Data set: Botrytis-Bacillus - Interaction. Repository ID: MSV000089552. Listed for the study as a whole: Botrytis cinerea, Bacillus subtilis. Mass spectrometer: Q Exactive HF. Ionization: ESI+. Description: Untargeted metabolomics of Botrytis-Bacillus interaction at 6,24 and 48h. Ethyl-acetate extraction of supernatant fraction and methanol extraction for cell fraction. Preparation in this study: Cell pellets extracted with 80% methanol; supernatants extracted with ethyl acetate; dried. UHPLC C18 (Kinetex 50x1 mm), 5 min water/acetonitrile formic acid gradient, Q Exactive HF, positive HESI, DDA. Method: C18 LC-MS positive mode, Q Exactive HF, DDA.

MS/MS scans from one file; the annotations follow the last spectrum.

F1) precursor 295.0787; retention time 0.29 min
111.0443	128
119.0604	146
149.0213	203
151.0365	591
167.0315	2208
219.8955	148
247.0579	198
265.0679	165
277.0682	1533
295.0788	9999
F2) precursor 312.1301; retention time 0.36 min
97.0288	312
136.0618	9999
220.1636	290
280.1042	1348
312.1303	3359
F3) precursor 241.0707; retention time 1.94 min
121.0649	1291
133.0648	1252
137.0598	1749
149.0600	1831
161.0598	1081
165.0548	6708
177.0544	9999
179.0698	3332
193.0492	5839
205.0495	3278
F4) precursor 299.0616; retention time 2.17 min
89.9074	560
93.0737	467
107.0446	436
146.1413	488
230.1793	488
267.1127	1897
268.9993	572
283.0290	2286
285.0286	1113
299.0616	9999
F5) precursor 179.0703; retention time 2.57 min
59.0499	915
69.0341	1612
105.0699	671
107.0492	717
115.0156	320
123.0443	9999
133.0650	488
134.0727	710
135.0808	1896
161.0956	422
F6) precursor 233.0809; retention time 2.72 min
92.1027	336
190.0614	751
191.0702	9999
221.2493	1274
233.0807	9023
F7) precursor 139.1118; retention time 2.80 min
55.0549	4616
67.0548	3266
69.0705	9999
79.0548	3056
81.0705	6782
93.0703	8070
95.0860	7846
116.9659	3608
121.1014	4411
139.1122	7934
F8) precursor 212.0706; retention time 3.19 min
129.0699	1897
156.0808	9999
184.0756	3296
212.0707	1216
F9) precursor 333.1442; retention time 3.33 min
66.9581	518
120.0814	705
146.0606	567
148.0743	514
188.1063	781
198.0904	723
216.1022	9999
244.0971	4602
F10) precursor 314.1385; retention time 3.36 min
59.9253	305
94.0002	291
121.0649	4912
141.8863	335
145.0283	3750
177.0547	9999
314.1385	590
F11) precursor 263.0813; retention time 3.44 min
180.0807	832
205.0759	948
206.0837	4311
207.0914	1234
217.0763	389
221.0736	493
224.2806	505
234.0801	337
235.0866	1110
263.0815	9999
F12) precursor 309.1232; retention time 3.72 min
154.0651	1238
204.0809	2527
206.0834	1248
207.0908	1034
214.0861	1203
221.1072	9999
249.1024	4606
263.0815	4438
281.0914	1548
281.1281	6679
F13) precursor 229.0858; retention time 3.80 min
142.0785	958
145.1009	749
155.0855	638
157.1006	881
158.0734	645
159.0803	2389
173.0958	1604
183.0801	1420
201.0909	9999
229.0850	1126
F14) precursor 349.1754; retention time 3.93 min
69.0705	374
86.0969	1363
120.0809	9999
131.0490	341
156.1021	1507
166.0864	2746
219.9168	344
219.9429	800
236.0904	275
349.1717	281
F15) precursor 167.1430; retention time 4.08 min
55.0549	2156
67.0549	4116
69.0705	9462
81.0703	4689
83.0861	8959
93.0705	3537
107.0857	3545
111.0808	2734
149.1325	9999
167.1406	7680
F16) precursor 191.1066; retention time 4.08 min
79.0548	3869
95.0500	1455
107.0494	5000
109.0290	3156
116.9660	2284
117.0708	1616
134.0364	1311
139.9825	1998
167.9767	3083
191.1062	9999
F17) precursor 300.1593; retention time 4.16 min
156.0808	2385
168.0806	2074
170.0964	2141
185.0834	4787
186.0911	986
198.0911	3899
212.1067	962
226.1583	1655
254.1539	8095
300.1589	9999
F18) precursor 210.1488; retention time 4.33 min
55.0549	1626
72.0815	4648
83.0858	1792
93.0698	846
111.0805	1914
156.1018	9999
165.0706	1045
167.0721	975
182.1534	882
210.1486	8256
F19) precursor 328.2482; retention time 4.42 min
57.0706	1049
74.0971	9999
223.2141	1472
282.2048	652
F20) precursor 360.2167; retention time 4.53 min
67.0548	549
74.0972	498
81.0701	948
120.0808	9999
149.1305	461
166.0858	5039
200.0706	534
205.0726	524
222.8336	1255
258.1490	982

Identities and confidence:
F1 (295.0787): Likely formula C12H16O7 ([M+Na]+, ion C12H16NaO7+).
F2 (312.1301): Likely formula C12H17N5O5 ([M+H]+, ion C12H18N5O5+).
F3 (241.0707): Likely formula C11H12O6 ([M+H]+, ion C11H13O6+).
F4 (299.0616): Unassigned.
F5 (179.0703): Ion formula C10H11O3+; adduct and structure open.
F6 (233.0809): Ion formula C13H13O4+; adduct and structure open.
Ranked candidates for C13H12O4 [M+H]+: Cassiachromone, CC(=O)Cc1cc(O)cc2oc(C)cc(=O)c12 12%; (6-hydroxy-2-prop-1-en-2-yl-1-benzofuran-5-yl) acetate, C=C(C)c1cc2cc(OC(C)=O)c(O)cc2o1 7%; (2,7-dimethyl-4-oxochromen-5-yl) acetate, CC(=O)Oc1cc(C)cc2oc(C)cc(=O)c12 3%; something else 78%
F7 (139.1118): Ion formula C9H15O+; adduct and structure open.
F8 (212.0706): Precursor ion composition C13H10NO2+; no structure assigned.
F9 (333.1442): Ion formula C17H21N2O5+; adduct and structure open. Likely class: Carboxylic acids and derivatives.
F10 (314.1385): Ion formula C18H20NO4+; adduct and structure open. Likely class: Phenols.
F11 (263.0813): Ion formula C16H11N2O2+; adduct and structure open.
F12 (309.1232): Likely formula C18H16N2O3 ([M+H]+, ion C18H17N2O3+).
F13 (229.0858): Ion formula C14H13O3+; adduct and structure open.
Ranked candidates: trioxsalen, Cc1cc2cc3c(C)cc(=O)oc3c(C)c2o1 as [M+H]+ 27%; CC12CCCC(C=O)=C1C(=O)OC2c1ccoc1 as [M+H-H2O]+ 8%; Cc1c2c(cc3c1C(=O)C(C)(O)C3)COC(=O)C2 as [M+H-H2O]+ 6%; Cc1c2c(cc3c1C(=O)C(C)(O)C3)C(=O)OCC2 as [M+H-H2O]+ 4%; something else 55%
F14 (349.1754): Likely formula C18H24N2O5 ([M+H]+, ion C18H25N2O5+). Likely class: Carboxylic acids and derivatives.
F15 (167.1430): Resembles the [M+H-2H2O]+ spectrum of 10-Hydroxydecanoic acid (O=C(O)CCCCCCCCCO, m/z 153.1274); the precursor differs by +CH2. That gives C11H19O+. Most simply one more CH2 (methylated form or homolog), position undetermined. The link is tentative.
F16 (191.1066): Ion formula C12H15O2+; adduct and structure open.
F17 (300.1593): Ion formula C18H22NO3+; adduct and structure open. Likely class: Carboxylic acids and derivatives.
F18 (210.1488): Ion formula C12H20NO2+; adduct and structure open.
F19 (328.2482): Ion formula C18H34NO4+; adduct and structure open.
F20 (360.2167): Ion formula C21H30NO4+; adduct and structure open. Likely class: Carboxylic acids and derivatives.
